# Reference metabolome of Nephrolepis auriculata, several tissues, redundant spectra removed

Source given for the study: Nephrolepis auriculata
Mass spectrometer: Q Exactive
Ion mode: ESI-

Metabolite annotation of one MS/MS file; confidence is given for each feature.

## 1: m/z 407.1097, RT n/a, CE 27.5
59.0139=94.1 [C2H3O2-]  71.0139=20.8 [C3H3O2-]  75.0087=22.8 [C2H3O3-]  82.0298=11.1 [C4H4NO-]  89.0246=15.1 [C3H5O3-]
101.0246=13.6 [C4H5O3-]  113.0244=9.0 [C5H5O3-]  141.0923=8.4 [C8H13O2-]  150.0321=12.0 [C8H6O3-•]  171.1025=10.3
203.0925=15.7  217.0614=9.8  229.0606=9.6  231.0775=14.2 [C12H11N2O3-]  243.0417=24.5 [C12H7N2O4-]
244.0494=12.6 [C12H8N2O4-•]  244.0979=15.0 [C14H14NO3-]  257.0567=16.0 [C13H9N2O4-]  259.0722=47.0 [C13H11N2O4-]  271.0724=28.8 [C14H11N2O4-]
287.1039=82.3 [C15H15N2O4-]  291.0983=10.5  313.0831=100.0 [C16H13N2O5- (loss of C2H6O4)]  314.0864=12.7  331.0938=59.8 [C16H15N2O6- (loss of C2H4O3)]
345.1093=9.7 [C17H17N2O6- (loss of CH2O3)]  375.0840=19.9 [C17H15N2O8- (loss of CH4O)]  407.1094=60.6 [C18H19N2O9- (precursor)]
Interpretation: C18H19N2O9-; most likely C18H20N2O9 as [M-H]-. No structure assigned.

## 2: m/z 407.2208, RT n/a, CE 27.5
78.9591=100.0 [O3P-]  96.9601=2.2  96.9697=10.3 [H2O4P-]  152.9960=81.1 [C3H6O5P-]  171.0065=65.2 [C3H8O6P-]
407.2223=2.5 [C19H36O7P- (precursor)]
Interpretation: Lipid LPA 16:1 (C19H37O7P, [M-H]-); chains and positions are not fixed.

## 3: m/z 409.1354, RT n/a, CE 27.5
59.0138=100.0 [C2H3O2-]  61.9883=9.3  71.0138=55.5 [C3H3O2-]  72.9930=5.8 [C2HO3-]  73.0295=58.1 [C3H5O2-]
75.0089=18.9 [C2H3O3-]  83.0138=20.0 [C4H3O2-]  85.0295=7.4 [C4H5O2-]  89.0244=22.4 [C3H5O3-]  93.0346=5.9 [C6H5O-]
101.0245=56.9 [C4H5O3-]  111.0090=19.2 [C5H3O3-]  113.0247=14.9 [C5H5O3-]  119.0349=7.0 [C4H7O4-]  119.0502=10.6 [C8H7O-]
143.0351=5.5 [C6H7O4-]  146.0374=48.2 [C9H6O2-•]  159.0450=11.5 [C10H7O2-]  160.0528=12.1 [C10H8O2-•]  161.0249=5.7 [C9H5O3-]
161.0457=16.2 [C6H9O5-]  161.0607=55.5 [C10H9O2-]  187.0407=4.8 [C11H7O3-]  187.1334=4.9  205.0499=10.0
247.0616=5.6 [C13H11O5-]  349.1866=33.2  365.1451=46.9
Interpretation: Composition C16H25O12-; not identified further.

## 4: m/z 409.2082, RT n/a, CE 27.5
59.0138=100.0 [C2H3O2-]  60.0172=2.1  61.9883=2.2  71.0139=7.1 [C3H3O2-]  73.0296=3.1
75.0088=7.8 [C2H3O3-]  83.0142=2.4  85.0294=4.3 [C4H5O2-]  101.0245=6.5 [C4H5O3-]  109.0299=4.0 [C6H5O2-]
113.0246=3.6  119.0502=4.2 [C8H7O-]  135.0453=3.4  145.0302=2.1  161.0457=3.2
263.1499=6.2 [C12H23O6-]  307.1761=4.6  349.1876=2.6  409.2076=2.4 [C18H33O10- (precursor)]
Interpretation: Ion formula probably C18H33O10-.

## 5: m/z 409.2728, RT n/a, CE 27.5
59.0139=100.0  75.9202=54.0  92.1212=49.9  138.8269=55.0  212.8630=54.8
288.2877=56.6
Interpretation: Not annotated.

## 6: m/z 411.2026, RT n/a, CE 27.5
57.0345=13.7 [C3H5O-]  59.0138=3.0  65.0033=6.5 [C4HO-]  81.0347=2.6  83.0139=8.1 [C4H3O2-]
125.0245=100.0 [C6H5O3-]  126.0280=4.2  167.1442=2.7  191.1444=3.2  209.1547=3.9
227.1653=5.5 [C13H23O3-]  251.1649=3.1  275.1650=5.1  293.1759=9.9 [C17H25O4-]  337.1656=2.2
367.2137=2.9  411.2024=29.8 [C21H31O8- (precursor)]
Interpretation: C21H31O8-; most likely C21H32O8 as [M-H]-. No structure assigned.
Chance of each structure for C21H32O8 [M-H]-: O=C(CCCCCCCCCCC(=O)OCC(O)CO)Cc1cc(O)cc(=O)o1 (in silico) 13% | not listed 87%

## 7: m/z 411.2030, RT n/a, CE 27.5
59.0138=100.0 [C2H3O2-]  71.0138=13.9 [C3H3O2-]  73.0295=9.9 [C3H5O2-]  75.0087=8.1 [C2H3O3-]  83.0140=2.9
85.0298=2.4  89.0244=6.6 [C3H5O3-]  101.0245=10.8 [C4H5O3-]  113.0245=5.9 [C5H5O3-]  119.0351=2.3
161.0245=4.4 [C9H5O3-]  207.1030=2.2  351.1817=2.8  369.1932=2.1  411.2032=3.4 [C21H31O8- (precursor)]
Interpretation: C21H31O8-; most likely C21H32O8 as [M-H]-. No structure assigned.
Chance of each structure for C21H32O8 [M-H]-: CC(=O)OCC1OC(OC(C)C=CC2C(C)=CC(=O)CC2(C)C)C(O)C(O)C1O 29% | CC(=O)OC1C(OC(C)C=CC2C(C)=CC(=O)CC2(C)C)OC(CO)C(O)C1O (in silico) 3% | not listed 68%

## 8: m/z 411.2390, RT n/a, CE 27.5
57.0345=2.8 [C3H5O-]  59.0138=10.3 [C2H3O2-]  83.0140=5.8 [C4H3O2-]  209.1911=37.5 [C14H25O-]  210.1947=3.5
231.2124=1.6  233.1909=4.0 [C16H25O-]  249.2219=6.5  251.2017=68.1 [C16H27O2-]  252.2050=7.8
253.1803=3.3  265.2170=3.2  269.2123=10.5 [C16H29O3-]  270.2154=1.5  275.2016=22.2 [C18H27O2-]
276.2054=3.7  293.2123=45.4 [C18H29O3-]  294.2153=5.9  319.1910=2.5  325.2395=1.4
337.2022=26.7 [C19H29O5- (loss of C3H6O2)]  338.2061=4.2  367.2494=4.3 [C21H35O5- (loss of CO2)]  411.2389=100.0 [C22H35O7- (precursor)]
Interpretation: Composition C22H35O7-; not identified further.

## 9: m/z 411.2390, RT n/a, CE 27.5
57.0345=2.7 [C3H5O-]  59.0138=8.0 [C2H3O2-]  83.0139=5.2 [C4H3O2-]  91.0401=1.8  209.1911=35.9 [C14H25O-]
210.1942=3.4  223.1703=1.5  231.2118=1.5  233.1913=4.8 [C16H25O-]  249.2223=5.2 [C17H29O-]
251.2017=65.4 [C16H27O2-]  252.2049=7.9  253.1807=3.8 [C15H25O3-]  265.2177=2.7 [C17H29O2-]  269.2122=10.3 [C16H29O3-]
275.2015=22.7 [C18H27O2-]  276.2045=3.3  293.2124=44.9 [C18H29O3-]  294.2157=5.9  319.1921=1.8
337.2021=27.7  338.2050=3.5  367.2493=3.9 [C21H35O5- (loss of CO2)]  411.2388=100.0 [C22H35O7- (precursor)]
Interpretation: Composition C22H35O7-; not identified further.

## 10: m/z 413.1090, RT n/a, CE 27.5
75.0088=2.8  97.0294=3.3  109.0296=52.6 [C6H5O2-]  135.0453=95.2 [C8H7O2-]  136.0484=6.2
143.0504=6.9 [C10H7O-]  146.0379=3.4  148.0529=2.9  149.0609=57.5 [C9H9O2-]  151.0403=4.0 [C8H7O3-]
159.0455=2.5  161.0609=35.5 [C10H9O2-]  163.0768=6.4 [C10H11O2-]  165.0558=5.1 [C9H9O3-]  171.0456=7.7 [C11H7O2-]
174.0324=13.7 [C10H6O3-•]  179.0352=5.0 [C9H7O4-]  189.0559=86.8 [C11H9O3-]  190.0595=7.6  191.0350=4.6 [C10H7O4-]
207.0664=100.0 [C11H11O4-]  208.0698=8.2  251.0555=3.2  271.0825=5.9 [C12H15O7-]  297.0986=8.9 [C14H17O7-]
311.1137=6.4 [C15H19O7-]  369.1195=13.6 [C17H21O9- (loss of CO2)]  413.1089=16.5 [C18H21O11- (precursor)]
Interpretation: C18H21O11-; most likely C18H22O11 as [M-H]-. No structure assigned.

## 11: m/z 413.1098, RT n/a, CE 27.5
59.0138=3.4  61.9883=3.4  75.0089=6.4 [C2H3O3-]  78.9589=4.3  96.9601=9.9
96.9695=4.2  109.0296=18.1 [C6H5O2-]  135.0453=27.1 [C8H7O2-]  143.0501=7.7 [C10H7O-]  147.0453=3.3
149.0607=14.3 [C9H9O2-]  153.0195=6.3 [C7H5O4-]  161.0608=16.9 [C10H9O2-]  163.0400=9.2 [C9H7O3-]  165.0555=3.7
171.0452=13.1 [C11H7O2-]  173.0244=3.5  174.0324=7.3  188.0482=3.3  189.0558=98.6 [C11H9O3-]
190.0598=5.9  191.0350=20.9 [C10H7O4-]  205.0507=14.7 [C11H9O4-]  207.0663=27.9 [C11H11O4-]  250.9872=7.5
251.0562=100.0 [C12H11O6-]  252.0591=8.0  413.1089=69.3 [C18H21O11- (precursor)]
Interpretation: C18H21O11-; most likely C18H22O11 as [M-H]-. No structure assigned.

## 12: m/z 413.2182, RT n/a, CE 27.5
59.0138=100.0 [C2H3O2-]  71.0139=4.4 [C3H3O2-]  85.0296=2.5  101.0245=3.2  371.2076=3.5
Interpretation: Composition C21H33O8-; not identified further.

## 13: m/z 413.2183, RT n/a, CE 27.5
59.0138=100.0 [C2H3O2-]  71.0139=5.6 [C3H3O2-]  73.0296=4.3 [C3H5O2-]  101.0245=4.4 [C4H5O3-]  113.0246=2.0
413.2237=2.2 [C21H33O8- (precursor)]
Interpretation: Composition C21H33O8-; not identified further.

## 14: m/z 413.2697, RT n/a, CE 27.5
55.0186=0.9  71.0259=1.6  73.0294=0.8  79.0190=2.6 [C5H3O-]  85.0660=6.4 [C5H9O-]
88.0714=0.7  97.0295=2.1 [C5H5O2-]  107.0507=1.6 [C7H7O-]  109.0661=7.2 [C7H9O-]  111.0453=6.3 [C6H7O2-]
135.0451=3.4 [C8H7O2-]  139.1673=0.6  149.0609=1.2 [C9H9O2-]  151.0398=1.4 [C8H7O3-]  153.0558=23.5 [C8H9O3-]
154.0593=0.9  179.0350=2.6 [C9H7O4-]  180.0427=2.1  194.0577=2.0  207.0650=1.0
263.1295=0.6  301.2173=1.0 [C20H29O2-]  305.1786=0.7  367.2638=0.8  369.2797=11.8
370.2812=2.9  413.2697=100.0 [C26H37O4- (precursor)]
Interpretation: C26H37O4-; most likely C26H38O4 as [M-H]-. No structure assigned.
Chance of each structure for C26H38O4 [M-H]-: CCC=CCC=CCC=CCCCCCCCC(=O)c1c(O)c(C)c(O)c(C)c1O (in silico) 18% | not listed 82%

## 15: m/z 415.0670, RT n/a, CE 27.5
59.0138=8.0 [C2H3O2-]  71.0139=7.0 [C3H3O2-]  72.9931=50.2 [C2HO3-]  75.0088=27.5 [C2H3O3-]  89.0248=7.0 [C3H5O3-]
101.0245=3.7  109.0296=100.0 [C6H5O2-]  110.0330=5.2  121.0296=4.1 [C7H5O2-]  135.0452=3.3
145.0295=4.5 [C9H5O2-]  147.0453=4.1 [C9H7O2-]  159.0453=21.9 [C10H7O2-]  161.0244=5.1 [C9H5O3-]  173.0242=3.6
173.0602=3.9  175.0400=6.8 [C10H7O3-]  177.0194=3.3  185.0247=10.5  203.0348=5.2 [C11H7O4-]
217.0504=15.3 [C12H9O4-]  253.0500=4.6  267.0658=3.4  269.0822=13.3 [C16H13O4-]  293.0013=2.9
295.0612=52.8 [C17H11O5-]  296.0643=9.3  327.0863=5.5
Interpretation: C20H15O10-; most likely C20H16O10 as [M-H]-. No structure assigned.

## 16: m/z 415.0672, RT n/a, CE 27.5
75.0088=13.7 [C2H3O3-]  109.0295=100.0 [C6H5O2-]  110.0330=3.4  121.0295=4.5 [C7H5O2-]  145.0295=2.6
147.0449=4.3 [C9H7O2-]  158.0372=2.6  159.0452=23.6 [C10H7O2-]  173.0242=2.5  175.0396=7.2
185.0246=7.6  203.0344=6.1  217.0499=5.9  229.0141=3.1  253.0497=3.0
267.0665=3.4  269.0813=5.6  277.0522=2.1  295.0612=63.8 [C17H11O5-]  296.0648=10.2
339.0499=4.2
Interpretation: C20H15O10-; most likely C20H16O10 as [M-H]-. No structure assigned.

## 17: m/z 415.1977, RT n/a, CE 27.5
59.0138=100.0 [C2H3O2-]  71.0138=18.7 [C3H3O2-]  73.0295=26.2 [C3H5O2-]  75.0087=3.0  83.0139=7.6 [C4H3O2-]
85.0296=2.6  89.0245=5.2 [C3H5O3-]  101.0245=22.0 [C4H5O3-]  113.0245=5.4 [C5H5O3-]  119.0353=2.0
149.1339=6.3 [C11H17-]  161.0457=4.2 [C6H9O5-]  193.1235=15.7 [C12H17O2-]  217.1091=2.9
Interpretation: C20H31O9-; most likely C20H32O9 as [M-H]-. No structure assigned.

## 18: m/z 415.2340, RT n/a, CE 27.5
59.0138=100.0 [C2H3O2-]  71.0139=9.1 [C3H3O2-]  73.0294=2.8  85.0295=2.6  89.0245=5.6 [C3H5O3-]
101.0245=6.2 [C4H5O3-]  113.0247=3.3  161.0459=2.8  373.2230=7.0
Interpretation: Composition C21H35O8-; not identified further.

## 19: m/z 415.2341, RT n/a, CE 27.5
59.0138=100.0 [C2H3O2-]  71.0139=5.2 [C3H3O2-]  73.0295=3.3  89.0245=2.9  101.0245=5.0 [C4H5O3-]
113.0245=2.8  373.2245=2.0
Interpretation: C21H35O8-; most likely C21H36O8 as [M-H]-. No structure assigned.

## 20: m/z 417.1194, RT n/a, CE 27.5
59.0139=31.4 [C2H3O2-]  71.0139=31.4 [C3H3O2-]  73.0296=6.9 [C3H5O2-]  75.0088=2.0  83.0141=3.1
85.0296=10.3 [C4H5O2-]  89.0245=20.0 [C3H5O3-]  91.0190=12.2  95.0140=2.7  99.0089=2.7
101.0245=23.3 [C4H5O3-]  113.0246=12.7 [C5H5O3-]  119.0352=8.8 [C4H7O4-]  135.0090=15.2  143.0352=2.2
153.0196=4.9 [C7H5O4-]  159.0302=2.0  161.0458=11.1 [C6H9O5-]  169.0660=9.0 [C12H9O-]  179.0562=3.9
213.0559=100.0 [C13H9O3-]  214.0592=8.2  255.0666=2.7  255.1970=2.0
Interpretation: C21H21O9-; most likely C21H22O9 as [M-H]-. No structure assigned.

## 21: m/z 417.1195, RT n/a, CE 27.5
59.0138=31.7 [C2H3O2-]  71.0139=32.5 [C3H3O2-]  73.0295=5.7 [C3H5O2-]  75.0088=2.0  83.0139=2.8
85.0296=10.4 [C4H5O2-]  89.0245=20.9 [C3H5O3-]  91.0190=13.1  99.0089=2.5  101.0245=21.6 [C4H5O3-]
113.0246=12.9 [C5H5O3-]  119.0351=8.7 [C4H7O4-]  135.0089=14.9  143.0350=2.6  153.0195=4.8 [C7H5O4-]
161.0457=9.9 [C6H9O5-]  169.0659=9.9 [C12H9O-]  179.0562=3.3  213.0558=100.0 [C13H9O3-]  214.0591=9.3
255.0665=3.1  255.1968=2.4  375.2023=2.3
Interpretation: C21H21O9-; most likely C21H22O9 as [M-H]-. No structure assigned.

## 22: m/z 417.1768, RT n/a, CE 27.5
59.0138=100.0 [C2H3O2-]  71.0138=6.8 [C3H3O2-]  73.0295=3.1  75.0088=4.4 [C2H3O3-]  85.0294=3.0
89.0245=3.0  101.0245=5.4 [C4H5O3-]  109.0658=2.8  113.0243=3.1  135.0815=3.0
153.0923=6.2 [C9H13O2-]  161.0245=2.3  161.0457=6.0 [C6H9O5-]  217.1080=21.9 [C10H17O5-]  357.1548=2.9
399.2055=3.0
Interpretation: Composition C19H29O10-; not identified further.
